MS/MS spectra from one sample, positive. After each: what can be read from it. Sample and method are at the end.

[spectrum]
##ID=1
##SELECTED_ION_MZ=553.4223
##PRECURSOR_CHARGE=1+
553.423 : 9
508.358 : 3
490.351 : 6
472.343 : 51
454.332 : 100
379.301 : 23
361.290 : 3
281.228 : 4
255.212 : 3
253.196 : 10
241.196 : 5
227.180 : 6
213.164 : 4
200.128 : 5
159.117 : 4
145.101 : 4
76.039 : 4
Likely formula C31H53NO6 ([M+NH4]+, ion C31H57N2O6+). Class: Steroids and steroid derivatives. Observed at 5.2 min. Collision energy 30.
Annotated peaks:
- m/z 145.101 C11H13+
- m/z 200.128 C10H18NO3+
- m/z 213.164 C16H21+
- m/z 227.180 C17H23+
- m/z 241.196 C18H25+
- m/z 253.196 C19H25+
- m/z 454.332 C29H44NO3+
- m/z 472.343 C29H46NO4+
- m/z 553.423 C31H57N2O6+ (precursor)

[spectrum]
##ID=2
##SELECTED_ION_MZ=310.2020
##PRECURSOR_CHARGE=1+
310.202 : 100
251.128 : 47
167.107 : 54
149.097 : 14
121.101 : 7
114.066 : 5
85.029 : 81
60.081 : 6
Level 3: CAR 10:3 | C17H27NO4 | [M+H]+. Observed at 5.1 min. Collision energy 30.
Annotated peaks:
- m/z 60.081 C3H10N+
- m/z 85.029 C4H5O2+
- m/z 121.101 C9H13+
- m/z 149.097 C10H13O+
- m/z 167.107 C10H15O2+
- m/z 251.128 C14H19O4+
- m/z 310.202 C17H28NO4+ (precursor)

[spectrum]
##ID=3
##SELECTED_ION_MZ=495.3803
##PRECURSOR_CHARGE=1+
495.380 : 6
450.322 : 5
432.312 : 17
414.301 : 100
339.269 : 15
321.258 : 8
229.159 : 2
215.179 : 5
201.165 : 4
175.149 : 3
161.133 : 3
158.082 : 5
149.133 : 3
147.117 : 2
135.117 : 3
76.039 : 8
Likely formula C28H47NO5 ([M+NH4]+, ion C28H51N2O5+). Class: Steroids and steroid derivatives. Observed at 5.2 min. Collision energy 30.
Annotated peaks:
- m/z 76.039 C2H6NO2+
- m/z 158.082 C7H12NO3+
- m/z 215.179 C16H23+
- m/z 414.301 C26H40NO3+
- m/z 432.312 C26H42NO4+
- m/z 450.322 C26H44NO5+
- m/z 495.380 C28H51N2O5+ (precursor)
Ranked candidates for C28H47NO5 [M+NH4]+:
- CCOC(=O)CNC(=O)CCC(C)C1CCC2C3CCC4CC(O)CCC4(C)C3CC(O)C12C: 6%
- CCOC(=O)CNC(=O)CCC(C)C1CCC2C3C(O)CC4CC(O)CCC4(C)C3CCC12C: 6%
- CCOC1CCC2(C)C(C1)CC(O)C1C2CCC2(C)C(C(C)CCC(=O)NCC(=O)O)CCC12 (in silico): 3%
- not listed: 85%

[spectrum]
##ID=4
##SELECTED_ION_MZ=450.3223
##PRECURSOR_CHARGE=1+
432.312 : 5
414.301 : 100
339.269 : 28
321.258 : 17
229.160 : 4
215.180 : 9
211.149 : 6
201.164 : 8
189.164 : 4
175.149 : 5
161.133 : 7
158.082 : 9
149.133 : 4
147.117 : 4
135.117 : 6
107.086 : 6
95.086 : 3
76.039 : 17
C26H43NO5, seen as [M+H]+. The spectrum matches Glycoursodeoxycholic acid, CC(CCC(=O)NCC(=O)O)C1CCC2C3C(O)CC4CC(O)CCC4(C)C3CCC12C (MSI level 2). The isomer glycodeoxycholic acid (CC(CCC(=O)NCC(=O)O)C1CCC2C3CCC4CC(O)CCC4(C)C3CC(O)C12C) fits about as well. Observed at 5.2 min. Collision energy 30.
Annotated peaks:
- m/z 76.039 C2H6NO2+
- m/z 95.086 C7H11+
- m/z 107.086 C8H11+
- m/z 135.117 C10H15+
- m/z 147.117 C11H15+
- m/z 149.133 C11H17+
- m/z 158.082 C7H12NO3+
- m/z 161.133 C12H17+
- m/z 175.149 C13H19+
- m/z 189.164 C14H21+
- m/z 201.164 C15H21+
- m/z 211.149 C16H19+
- m/z 215.180 C16H23+
- m/z 321.258 C24H33+
- m/z 339.269 C24H35O+
- m/z 414.301 C26H40NO3+
- m/z 432.312 C26H42NO4+

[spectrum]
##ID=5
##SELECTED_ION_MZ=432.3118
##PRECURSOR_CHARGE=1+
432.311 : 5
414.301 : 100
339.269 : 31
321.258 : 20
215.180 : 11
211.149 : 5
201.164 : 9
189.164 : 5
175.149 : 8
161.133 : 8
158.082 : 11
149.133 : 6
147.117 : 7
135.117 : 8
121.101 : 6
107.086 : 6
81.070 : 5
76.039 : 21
The ion is C26H42NO4+. Class: Steroids and steroid derivatives. Possibly formed in the source. Observed at 5.1 min. Collision energy 30.
Annotated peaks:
- m/z 76.039 C2H6NO2+
- m/z 81.070 C6H9+
- m/z 107.086 C8H11+
- m/z 121.101 C9H13+
- m/z 135.117 C10H15+
- m/z 147.117 C11H15+
- m/z 149.133 C11H17+
- m/z 158.082 C7H12NO3+
- m/z 161.133 C12H17+
- m/z 175.149 C13H19+
- m/z 189.164 C14H21+
- m/z 201.164 C15H21+
- m/z 211.149 C16H19+
- m/z 215.180 C16H23+
- m/z 321.258 C24H33+
- m/z 339.269 C24H35O+
- m/z 414.301 C26H40NO3+
- m/z 432.311 C26H42NO4+ (precursor)

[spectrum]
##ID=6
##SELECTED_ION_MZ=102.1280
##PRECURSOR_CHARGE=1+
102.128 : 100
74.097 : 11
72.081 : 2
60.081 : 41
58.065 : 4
The ion is C6H16N+. Class: Organonitrogen compounds. Observed at 5.1 min. Collision energy 30.
Annotated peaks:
- m/z 58.065 C3H8N+
- m/z 60.081 C3H10N+
- m/z 72.081 C4H10N+
- m/z 74.097 C4H12N+
- m/z 102.128 C6H16N+ (precursor)

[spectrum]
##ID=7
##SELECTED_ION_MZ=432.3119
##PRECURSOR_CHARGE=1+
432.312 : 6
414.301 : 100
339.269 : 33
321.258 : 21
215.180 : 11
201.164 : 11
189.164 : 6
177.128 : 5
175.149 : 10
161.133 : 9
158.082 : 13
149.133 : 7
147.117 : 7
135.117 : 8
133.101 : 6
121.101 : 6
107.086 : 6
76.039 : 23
The ion is C26H42NO4+. Class: Steroids and steroid derivatives. Observed at 5.2 min. Collision energy 30.
Annotated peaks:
- m/z 76.039 C2H6NO2+
- m/z 107.086 C8H11+
- m/z 121.101 C9H13+
- m/z 133.101 C10H13+
- m/z 135.117 C10H15+
- m/z 147.117 C11H15+
- m/z 149.133 C11H17+
- m/z 158.082 C7H12NO3+
- m/z 161.133 C12H17+
- m/z 175.149 C13H19+
- m/z 177.128 C12H17O+
- m/z 189.164 C14H21+
- m/z 201.164 C15H21+
- m/z 215.180 C16H23+
- m/z 321.258 C24H33+
- m/z 339.269 C24H35O+
- m/z 414.301 C26H40NO3+
- m/z 432.312 C26H42NO4+ (precursor)

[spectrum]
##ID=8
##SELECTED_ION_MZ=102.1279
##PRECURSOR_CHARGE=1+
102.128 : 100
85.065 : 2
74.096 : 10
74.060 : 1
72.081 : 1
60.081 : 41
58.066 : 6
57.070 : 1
The ion is C6H16N+. Class: Organonitrogen compounds. Observed at 5.2 min. Collision energy 30.
Annotated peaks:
- m/z 58.066 C3H8N+
- m/z 60.081 C3H10N+
- m/z 74.096 C4H12N+
- m/z 102.128 C6H16N+ (precursor)

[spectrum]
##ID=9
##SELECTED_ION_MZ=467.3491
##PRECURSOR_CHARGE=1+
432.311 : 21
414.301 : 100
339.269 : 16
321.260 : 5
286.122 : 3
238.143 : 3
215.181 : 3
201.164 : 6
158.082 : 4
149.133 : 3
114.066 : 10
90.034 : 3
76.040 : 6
Glycoursodeoxycholic acid, CC(CCC(=O)NCC(=O)O)C1CCC2C3C(O)CC4CC(O)CCC4(C)C3CCC12C or a close isomer (C26H43NO5, [M+NH4]+). Observed at 5.1 min. Collision energy 30.
Annotated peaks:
- m/z 76.040 C2H6NO2+
- m/z 158.082 C7H12NO3+
- m/z 201.164 C15H21+
- m/z 339.269 C24H35O+
- m/z 414.301 C26H40NO3+
- m/z 432.311 C26H42NO4+
Ranked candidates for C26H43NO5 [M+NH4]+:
- Glycohyodeoxycholic acid, CC(CCC(=O)NCC(=O)O)C1CCC2C3CC(O)C4CC(O)CCC4(C)C3CCC12C: 10%
- Glycoursodeoxycholic acid, CC(CCC(=O)NCC(=O)O)C1CCC2C3C(O)CC4CC(O)CCC4(C)C3CCC12C: 9%
- glycodeoxycholic acid, CC(CCC(=O)NCC(=O)O)C1CCC2C3CCC4CC(O)CCC4(C)C3CC(O)C12C: 7%
- not listed: 74%

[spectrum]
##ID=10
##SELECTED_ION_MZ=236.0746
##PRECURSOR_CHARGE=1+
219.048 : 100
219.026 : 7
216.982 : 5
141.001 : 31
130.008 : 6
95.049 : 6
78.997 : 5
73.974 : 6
[M+NH4]+ of C12H10O2S: Diphenylsulfone, O=S(=O)(c1ccccc1)c1ccccc1. Class: Benzene and substituted derivatives. Observed at 5.1 min. Collision energy 30.
Annotated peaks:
- m/z 95.049 C6H7O+
- m/z 141.001 C6H5O2S+ from *S(=O)(=O)c1ccccc1
- m/z 219.048 C12H11O2S+
Ranked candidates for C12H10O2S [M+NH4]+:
- Diphenylsulfone, O=S(=O)(c1ccccc1)c1ccccc1: 94%
- not listed: 6%

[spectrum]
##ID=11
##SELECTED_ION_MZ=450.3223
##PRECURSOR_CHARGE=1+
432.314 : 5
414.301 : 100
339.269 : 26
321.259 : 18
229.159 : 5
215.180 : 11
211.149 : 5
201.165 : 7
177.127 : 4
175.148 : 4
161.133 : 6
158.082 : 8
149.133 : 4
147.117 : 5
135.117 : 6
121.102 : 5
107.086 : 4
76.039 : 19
Glycoursodeoxycholic acid, CC(CCC(=O)NCC(=O)O)C1CCC2C3C(O)CC4CC(O)CCC4(C)C3CCC12C or a close isomer (C26H43NO5, [M+H]+). Class: Steroids and steroid derivatives. Observed at 5.1 min. Collision energy 30.
Annotated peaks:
- m/z 76.039 C2H6NO2+
- m/z 107.086 C8H11+
- m/z 121.102 C9H13+
- m/z 135.117 C10H15+
- m/z 147.117 C11H15+
- m/z 149.133 C11H17+
- m/z 158.082 C7H12NO3+
- m/z 161.133 C12H17+
- m/z 175.148 C13H19+
- m/z 177.127 C12H17O+
- m/z 201.165 C15H21+
- m/z 211.149 C16H19+
- m/z 215.180 C16H23+
- m/z 229.159 C16H21O+
- m/z 321.259 C24H33+
- m/z 339.269 C24H35O+
- m/z 414.301 C26H40NO3+
Ranked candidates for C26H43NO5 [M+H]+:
- glycodeoxycholic acid, CC(CCC(=O)NCC(=O)O)C1CCC2C3CCC4CC(O)CCC4(C)C3CC(O)C12C: 30%
- Glycoursodeoxycholic acid, CC(CCC(=O)NCC(=O)O)C1CCC2C3C(O)CC4CC(O)CCC4(C)C3CCC12C: 11%
- not listed: 59%

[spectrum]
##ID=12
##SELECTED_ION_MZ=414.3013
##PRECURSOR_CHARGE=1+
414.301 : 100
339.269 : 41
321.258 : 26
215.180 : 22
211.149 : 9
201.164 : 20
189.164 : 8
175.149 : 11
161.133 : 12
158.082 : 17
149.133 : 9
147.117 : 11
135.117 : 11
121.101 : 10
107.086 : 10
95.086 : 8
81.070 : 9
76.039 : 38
The ion is C26H40NO3+. Possibly formed in the source. Observed at 5.1 min. Collision energy 30.
Annotated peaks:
- m/z 76.039 C2H6NO2+
- m/z 81.070 C6H9+
- m/z 95.086 C7H11+
- m/z 107.086 C8H11+
- m/z 121.101 C9H13+
- m/z 135.117 C10H15+
- m/z 147.117 C11H15+
- m/z 149.133 C11H17+
- m/z 158.082 C7H12NO3+
- m/z 161.133 C12H17+
- m/z 175.149 C13H19+
- m/z 189.164 C14H21+
- m/z 201.164 C15H21+
- m/z 211.149 C16H19+
- m/z 215.180 C16H23+
- m/z 321.258 C24H33+
- m/z 339.269 C24H35O+
- m/z 414.301 C26H40NO3+ (precursor)

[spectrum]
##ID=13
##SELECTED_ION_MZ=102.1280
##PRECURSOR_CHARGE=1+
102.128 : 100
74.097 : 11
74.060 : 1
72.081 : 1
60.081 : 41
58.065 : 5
The ion is C6H16N+. Class: Organonitrogen compounds. Observed at 5.1 min. Collision energy 30.
Annotated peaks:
- m/z 58.065 C3H8N+
- m/z 60.081 C3H10N+
- m/z 74.097 C4H12N+
- m/z 102.128 C6H16N+ (precursor)

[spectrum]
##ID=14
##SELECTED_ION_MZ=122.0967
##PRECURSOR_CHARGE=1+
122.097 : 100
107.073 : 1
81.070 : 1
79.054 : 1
The ion is C8H12N+. Observed at 5.2 min. Collision energy 30.
Annotated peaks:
- m/z 79.054 C6H7+
- m/z 81.070 C6H9+
- m/z 107.073 C7H9N+•
- m/z 122.097 C8H12N+ (precursor)

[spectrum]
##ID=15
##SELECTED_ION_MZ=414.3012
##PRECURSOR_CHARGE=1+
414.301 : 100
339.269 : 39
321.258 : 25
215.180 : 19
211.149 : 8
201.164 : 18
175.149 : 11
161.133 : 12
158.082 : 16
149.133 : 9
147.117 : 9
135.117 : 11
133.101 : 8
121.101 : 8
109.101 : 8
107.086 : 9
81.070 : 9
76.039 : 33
The ion is C26H40NO3+. Class: Steroids and steroid derivatives. Possibly formed in the source. Observed at 5.2 min. Collision energy 30.
Annotated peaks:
- m/z 76.039 C2H6NO2+
- m/z 81.070 C6H9+
- m/z 107.086 C8H11+
- m/z 109.101 C8H13+
- m/z 121.101 C9H13+
- m/z 133.101 C10H13+
- m/z 135.117 C10H15+
- m/z 147.117 C11H15+
- m/z 149.133 C11H17+
- m/z 158.082 C7H12NO3+
- m/z 161.133 C12H17+
- m/z 175.149 C13H19+
- m/z 201.164 C15H21+
- m/z 211.149 C16H19+
- m/z 215.180 C16H23+
- m/z 321.258 C24H33+
- m/z 339.269 C24H35O+
- m/z 414.301 C26H40NO3+ (precursor)

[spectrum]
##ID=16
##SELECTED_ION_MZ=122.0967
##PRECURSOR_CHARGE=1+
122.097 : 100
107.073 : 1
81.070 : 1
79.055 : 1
The ion is C8H12N+. Observed at 5.1 min. Collision energy 30.
Annotated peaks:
- m/z 79.055 C6H7+
- m/z 81.070 C6H9+
- m/z 107.073 C7H9N+•
- m/z 122.097 C8H12N+ (precursor)

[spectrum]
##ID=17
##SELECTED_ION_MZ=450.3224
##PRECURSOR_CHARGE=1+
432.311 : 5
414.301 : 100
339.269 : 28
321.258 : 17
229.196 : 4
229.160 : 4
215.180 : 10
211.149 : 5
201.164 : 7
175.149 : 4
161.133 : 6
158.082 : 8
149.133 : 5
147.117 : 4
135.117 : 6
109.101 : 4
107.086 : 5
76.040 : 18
C26H43NO5, seen as [M+H]+. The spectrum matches Glycoursodeoxycholic acid, CC(CCC(=O)NCC(=O)O)C1CCC2C3C(O)CC4CC(O)CCC4(C)C3CCC12C (MSI level 2). The spectrum does not separate it from glycodeoxycholic acid (CC(CCC(=O)NCC(=O)O)C1CCC2C3CCC4CC(O)CCC4(C)C3CC(O)C12C). Class: Lipids and lipid-like molecules > Steroids and steroid derivatives. Observed at 5.2 min. Collision energy 30.
Annotated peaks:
- m/z 76.040 C2H6NO2+
- m/z 107.086 C8H11+
- m/z 109.101 C8H13+
- m/z 135.117 C10H15+
- m/z 147.117 C11H15+
- m/z 149.133 C11H17+
- m/z 158.082 C7H12NO3+
- m/z 161.133 C12H17+
- m/z 175.149 C13H19+
- m/z 201.164 C15H21+
- m/z 211.149 C16H19+
- m/z 215.180 C16H23+
- m/z 229.160 C16H21O+
- m/z 229.196 C17H25+
- m/z 321.258 C24H33+
- m/z 339.269 C24H35O+
- m/z 414.301 C26H40NO3+
- m/z 432.311 C26H42NO4+

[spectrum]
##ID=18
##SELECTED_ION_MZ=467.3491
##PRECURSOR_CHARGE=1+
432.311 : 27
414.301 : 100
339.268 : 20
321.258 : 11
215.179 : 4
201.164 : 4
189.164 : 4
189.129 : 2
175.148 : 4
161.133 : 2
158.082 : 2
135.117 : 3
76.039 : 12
C26H43NO5, [M+NH4]+: Glycoursodeoxycholic acid or an isomer (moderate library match). CC(CCC(=O)NCC(=O)O)C1CCC2C3C(O)CC4CC(O)CCC4(C)C3CCC12C. Class: Lipids and lipid-like molecules / Steroids and steroid derivatives. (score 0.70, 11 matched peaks). Observed at 5.1 min. Collision energy 30.
Annotated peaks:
- m/z 76.039 C2H6NO2+
- m/z 158.082 C7H12NO3+
- m/z 161.133 C12H17+
- m/z 175.148 C13H19+
- m/z 189.164 C14H21+
- m/z 201.164 C15H21+
- m/z 215.179 C16H23+
- m/z 321.258 C24H33+
- m/z 339.268 C24H35O+
- m/z 414.301 C26H40NO3+
- m/z 432.311 C26H42NO4+

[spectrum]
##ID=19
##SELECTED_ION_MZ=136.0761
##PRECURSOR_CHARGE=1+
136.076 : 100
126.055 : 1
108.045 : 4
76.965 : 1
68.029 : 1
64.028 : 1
The ion is C8H10NO+. Possibly formed in the source. Observed at 5.2 min. Collision energy 30.
Annotated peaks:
- m/z 108.045 C6H6NO+
- m/z 136.076 C8H10NO+ (precursor)

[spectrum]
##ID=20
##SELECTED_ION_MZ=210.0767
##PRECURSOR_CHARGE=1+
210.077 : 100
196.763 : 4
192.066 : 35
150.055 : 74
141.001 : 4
Best ion formula, uncertain: C10H12NO4+. Observed at 5.2 min. Collision energy 30.
Annotated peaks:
- m/z 150.055 C8H8NO2+
- m/z 192.066 C10H10NO3+
- m/z 210.077 C10H12NO4+ (precursor)

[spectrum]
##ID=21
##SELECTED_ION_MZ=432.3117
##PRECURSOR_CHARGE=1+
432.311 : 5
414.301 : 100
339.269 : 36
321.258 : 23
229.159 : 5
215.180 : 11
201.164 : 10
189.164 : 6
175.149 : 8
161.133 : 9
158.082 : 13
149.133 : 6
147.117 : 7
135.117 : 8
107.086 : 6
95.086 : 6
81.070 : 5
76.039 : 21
The ion is C26H42NO4+. Class: Steroids and steroid derivatives. Observed at 5.1 min. Collision energy 30.
Annotated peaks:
- m/z 76.039 C2H6NO2+
- m/z 81.070 C6H9+
- m/z 95.086 C7H11+
- m/z 107.086 C8H11+
- m/z 135.117 C10H15+
- m/z 147.117 C11H15+
- m/z 149.133 C11H17+
- m/z 158.082 C7H12NO3+
- m/z 161.133 C12H17+
- m/z 175.149 C13H19+
- m/z 189.164 C14H21+
- m/z 201.164 C15H21+
- m/z 215.180 C16H23+
- m/z 229.159 C16H21O+
- m/z 321.258 C24H33+
- m/z 339.269 C24H35O+
- m/z 414.301 C26H40NO3+
- m/z 432.311 C26H42NO4+ (precursor)

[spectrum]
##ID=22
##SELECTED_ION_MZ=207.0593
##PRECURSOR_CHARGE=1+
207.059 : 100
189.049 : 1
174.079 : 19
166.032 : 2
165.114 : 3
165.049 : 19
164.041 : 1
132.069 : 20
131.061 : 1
Likely formula C10H10N2OS ([M+H]+, ion C10H11N2OS+). Class: Indoles and derivatives. Observed at 5.1 min. Collision energy 30.
Annotated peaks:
- m/z 132.069 C8H8N2+•
- m/z 165.049 C8H9N2S+
- m/z 166.032 C8H8NOS+
- m/z 174.079 C10H10N2O+•
- m/z 189.049 C10H9N2S+
- m/z 207.059 C10H11N2OS+ (precursor)

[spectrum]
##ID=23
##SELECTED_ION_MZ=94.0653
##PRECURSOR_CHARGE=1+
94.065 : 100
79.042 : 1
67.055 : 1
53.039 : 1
The ion is C6H8N+. Class: Pyridines and derivatives. Observed at 5.1 min. Collision energy 30.
Annotated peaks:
- m/z 53.039 C4H5+
- m/z 67.055 C5H7+
- m/z 79.042 C5H5N+•
- m/z 94.065 C6H8N+ (precursor)

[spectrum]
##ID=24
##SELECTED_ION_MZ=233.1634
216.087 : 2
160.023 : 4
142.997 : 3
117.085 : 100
Unknown. Observed at 5.2 min. Collision energy 30.

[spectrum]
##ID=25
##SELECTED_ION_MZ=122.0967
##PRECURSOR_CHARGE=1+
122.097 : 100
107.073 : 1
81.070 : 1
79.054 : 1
The ion is C8H12N+. Observed at 5.1 min. Collision energy 30.
Annotated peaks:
- m/z 79.054 C6H7+
- m/z 81.070 C6H9+
- m/z 107.073 C7H9N+•
- m/z 122.097 C8H12N+ (precursor)

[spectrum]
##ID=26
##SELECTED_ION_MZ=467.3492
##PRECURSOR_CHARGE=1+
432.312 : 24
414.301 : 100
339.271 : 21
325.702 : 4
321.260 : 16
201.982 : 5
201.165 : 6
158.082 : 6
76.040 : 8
Glycoursodeoxycholic acid, CC(CCC(=O)NCC(=O)O)C1CCC2C3C(O)CC4CC(O)CCC4(C)C3CCC12C or a close isomer (C26H43NO5, [M+NH4]+). Observed at 5.2 min. Collision energy 30.
Annotated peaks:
- m/z 76.040 C2H6NO2+
- m/z 158.082 C7H12NO3+
- m/z 414.301 C26H40NO3+
- m/z 432.312 C26H42NO4+
Ranked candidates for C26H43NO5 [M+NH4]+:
- Glycohyodeoxycholic acid, CC(CCC(=O)NCC(=O)O)C1CCC2C3CC(O)C4CC(O)CCC4(C)C3CCC12C: 10%
- Glycoursodeoxycholic acid, CC(CCC(=O)NCC(=O)O)C1CCC2C3C(O)CC4CC(O)CCC4(C)C3CCC12C: 9%
- glycodeoxycholic acid, CC(CCC(=O)NCC(=O)O)C1CCC2C3CCC4CC(O)CCC4(C)C3CC(O)C12C: 7%
- not listed: 74%

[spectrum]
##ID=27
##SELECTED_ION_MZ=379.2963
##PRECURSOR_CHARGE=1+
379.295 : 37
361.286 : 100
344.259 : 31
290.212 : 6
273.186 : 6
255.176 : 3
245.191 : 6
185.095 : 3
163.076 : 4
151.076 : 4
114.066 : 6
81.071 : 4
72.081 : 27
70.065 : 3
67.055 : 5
The ion is C22H39N2O3+. Observed at 5.1 min. Collision energy 30.
Annotated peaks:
- m/z 67.055 C5H7+
- m/z 72.081 C4H10N+
- m/z 151.076 C9H11O2+
- m/z 163.076 C10H11O2+
- m/z 245.191 C17H25O+
- m/z 290.212 C18H28NO2+
- m/z 344.259 C22H34NO2+
- m/z 361.286 C22H37N2O2+
- m/z 379.295 C22H39N2O3+ (precursor)

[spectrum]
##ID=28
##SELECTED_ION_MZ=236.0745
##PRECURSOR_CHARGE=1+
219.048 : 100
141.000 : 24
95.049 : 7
[M+NH4]+ of C12H10O2S: Diphenylsulfone, O=S(=O)(c1ccccc1)c1ccccc1. Class: Benzene and substituted derivatives. Observed at 5.2 min. Collision energy 30.
Annotated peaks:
- m/z 95.049 C6H7O+
- m/z 141.000 C6H5O2S+ from *S(=O)(=O)c1ccccc1
- m/z 219.048 C12H11O2S+
Ranked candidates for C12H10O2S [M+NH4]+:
- Diphenylsulfone, O=S(=O)(c1ccccc1)c1ccccc1: 95%
- not listed: 5%

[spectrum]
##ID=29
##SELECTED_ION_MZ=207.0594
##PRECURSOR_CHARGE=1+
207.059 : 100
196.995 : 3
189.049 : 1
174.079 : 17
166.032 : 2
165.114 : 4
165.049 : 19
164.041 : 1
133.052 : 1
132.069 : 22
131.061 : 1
Likely formula C10H10N2OS ([M+H]+, ion C10H11N2OS+). Observed at 5.2 min. Collision energy 30.
Annotated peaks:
- m/z 131.061 C8H7N2+
- m/z 132.069 C8H8N2+•
- m/z 165.049 C8H9N2S+
- m/z 166.032 C8H8NOS+
- m/z 174.079 C10H10N2O+•
- m/z 207.059 C10H11N2OS+ (precursor)

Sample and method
Mass spectrometer: Thermo Q Exactive Plus Orbitrap
Study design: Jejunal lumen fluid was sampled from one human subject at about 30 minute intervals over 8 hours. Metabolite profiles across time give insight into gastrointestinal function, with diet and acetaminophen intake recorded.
Method: HILIC, positive mode
Run type: pooled QC
Run details: material: Jejunum
Title: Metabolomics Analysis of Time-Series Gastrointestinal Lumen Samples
